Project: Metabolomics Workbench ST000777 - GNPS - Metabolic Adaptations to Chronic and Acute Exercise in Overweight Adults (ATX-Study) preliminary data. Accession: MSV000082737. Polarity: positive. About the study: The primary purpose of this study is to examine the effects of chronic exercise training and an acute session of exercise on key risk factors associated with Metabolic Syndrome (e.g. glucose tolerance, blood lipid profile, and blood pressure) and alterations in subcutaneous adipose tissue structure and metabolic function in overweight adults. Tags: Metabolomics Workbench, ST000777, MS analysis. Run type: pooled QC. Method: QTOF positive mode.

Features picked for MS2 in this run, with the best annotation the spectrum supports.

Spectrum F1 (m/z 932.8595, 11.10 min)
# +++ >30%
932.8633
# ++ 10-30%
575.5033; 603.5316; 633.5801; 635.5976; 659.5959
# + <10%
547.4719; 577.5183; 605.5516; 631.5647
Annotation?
Level 3: TG 56:2 | C59H110O6 | [M+NH4]+.
Peak assignments: m/z 547.4719 C35H63O4+ | m/z 575.5033 C37H67O4+ | m/z 577.5183 C37H69O4+ | m/z 605.5516 C39H73O4+ | m/z 631.5647 C41H75O4+ | m/z 633.5801 C41H77O4+ | m/z 635.5976 C41H79O4+ | m/z 659.5959 C43H79O4+ | m/z 932.8633 precursor

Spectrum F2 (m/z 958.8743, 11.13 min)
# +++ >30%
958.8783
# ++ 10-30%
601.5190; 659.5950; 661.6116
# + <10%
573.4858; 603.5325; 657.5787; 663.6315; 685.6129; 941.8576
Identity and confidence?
triacylglycerol; TG 58:3; C61H112O6; [M+NH4]+. Only the total of carbons and double bonds is known.
Peak assignments: m/z 601.5190 C39H69O4+ | m/z 661.6116 C43H81O4+ | m/z 663.6315 C43H83O4+ | m/z 685.6129 C45H81O4+ | m/z 941.8576 C61H113O6+ loss of NH3 | m/z 958.8783 precursor

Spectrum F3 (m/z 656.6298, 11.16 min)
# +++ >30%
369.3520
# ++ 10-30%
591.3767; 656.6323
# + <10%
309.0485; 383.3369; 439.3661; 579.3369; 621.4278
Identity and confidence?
Lipid: CE 17:0 (C44H78O2, [M+NH4]+). The spectrum gives chain length, not branching or attachment site.
Peak assignments: m/z 369.3520 C27H45+ | m/z 656.6323 precursor

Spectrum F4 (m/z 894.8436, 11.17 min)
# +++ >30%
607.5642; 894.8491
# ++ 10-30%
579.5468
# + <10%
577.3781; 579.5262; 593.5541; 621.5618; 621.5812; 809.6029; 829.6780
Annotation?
Level 3: TG 53:0 | C56H108O6 | [M+NH4]+. Sum composition; the individual chains are not resolved.
Peak assignments: m/z 593.5541 C38H73O4+ | m/z 621.5812 C40H77O4+ | m/z 894.8491 precursor

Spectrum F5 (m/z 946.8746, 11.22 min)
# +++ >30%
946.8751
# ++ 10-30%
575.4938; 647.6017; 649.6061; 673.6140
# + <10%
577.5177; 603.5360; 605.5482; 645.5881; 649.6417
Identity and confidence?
Formula only (level 4): ion C60H116NO6+; adduct uncertain.
Peak assignments: m/z 575.4938 C36H65NO4+• | m/z 577.5177 C37H69O4+ | m/z 603.5360 C39H71O4+ | m/z 647.6017 C42H79O4+ | m/z 673.6140 C44H81O4+ | m/z 946.8751 precursor

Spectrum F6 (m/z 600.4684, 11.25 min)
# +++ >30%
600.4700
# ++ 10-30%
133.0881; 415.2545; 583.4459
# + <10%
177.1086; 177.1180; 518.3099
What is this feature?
Ion formula C30H66NO10+; adduct and structure open.
Peak assignments: m/z 415.2545 C18H39O10+ | m/z 583.4459 C30H63O10+ loss of NH3 | m/z 600.4700 precursor

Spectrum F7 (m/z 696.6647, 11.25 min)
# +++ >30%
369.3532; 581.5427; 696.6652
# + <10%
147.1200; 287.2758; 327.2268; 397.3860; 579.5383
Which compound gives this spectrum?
Lipid: CE 20:1 (C47H82O2, [M+NH4]+). The chain is known only by its carbons and double bonds.
Peak assignments: m/z 369.3532 C27H45+ | m/z 397.3860 C29H49+ | m/z 696.6652 precursor

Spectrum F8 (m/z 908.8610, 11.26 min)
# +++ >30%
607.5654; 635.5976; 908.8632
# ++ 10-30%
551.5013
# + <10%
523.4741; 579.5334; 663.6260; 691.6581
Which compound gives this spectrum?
[M+NH4]+ of TG 54:0, C57H110O6 (rule-based lipid annotation). Only the total of carbons and double bonds is known.
Peak assignments: m/z 523.4741 C33H63O4+ | m/z 579.5334 C37H71O4+ | m/z 607.5654 C39H75O4+ | m/z 635.5976 C41H79O4+ | m/z 908.8632 precursor

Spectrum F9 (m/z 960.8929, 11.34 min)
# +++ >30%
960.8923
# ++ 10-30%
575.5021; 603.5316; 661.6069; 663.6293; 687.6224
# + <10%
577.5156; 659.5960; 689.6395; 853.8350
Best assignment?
Lipid: TG 58:2 (C61H114O6, [M+NH4]+). Sum composition; the individual chains are not resolved.
Peak assignments: m/z 575.5021 C37H67O4+ | m/z 659.5960 C43H79O4+ | m/z 663.6293 C43H83O4+ | m/z 853.8350 C58H109O3+ | m/z 960.8923 precursor

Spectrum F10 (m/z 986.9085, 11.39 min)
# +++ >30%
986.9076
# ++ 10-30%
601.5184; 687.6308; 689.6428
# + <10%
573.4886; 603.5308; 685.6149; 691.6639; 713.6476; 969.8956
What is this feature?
Lipid: TG 60:3 (C63H116O6, [M+NH4]+). Sum composition; the individual chains are not resolved.
Peak assignments: m/z 573.4886 C37H65O4+ | m/z 601.5184 C39H69O4+ | m/z 685.6149 C45H81O4+ | m/z 687.6308 C45H83O4+ | m/z 689.6428 C45H85O4+ | m/z 691.6639 C45H87O4+ | m/z 713.6476 C47H85O4+ | m/z 986.9076 precursor

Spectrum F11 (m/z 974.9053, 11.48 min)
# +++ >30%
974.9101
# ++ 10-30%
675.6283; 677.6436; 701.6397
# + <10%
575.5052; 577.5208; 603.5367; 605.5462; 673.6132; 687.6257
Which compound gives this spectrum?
Lipid: TG 59:2 (C62H116O6, [M+NH4]+).
Peak assignments: m/z 575.5052 C37H67O4+ | m/z 577.5208 C37H69O4+ | m/z 603.5367 C39H71O4+ | m/z 673.6132 C44H81O4+ | m/z 675.6283 C44H83O4+ | m/z 677.6436 C44H85O4+ | m/z 974.9101 precursor

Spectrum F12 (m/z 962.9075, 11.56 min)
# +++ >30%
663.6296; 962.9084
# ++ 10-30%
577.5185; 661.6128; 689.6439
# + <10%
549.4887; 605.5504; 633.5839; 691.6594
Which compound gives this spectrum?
Lipid: TG 58:1 (C61H116O6, [M+NH4]+). Only the total of carbons and double bonds is known.
Peak assignments: m/z 549.4887 C35H65O4+ | m/z 577.5185 C37H69O4+ | m/z 605.5504 C39H73O4+ | m/z 661.6128 C43H81O4+ | m/z 663.6296 C43H83O4+ | m/z 689.6439 C45H85O4+ | m/z 691.6594 C45H87O4+ | m/z 962.9084 precursor
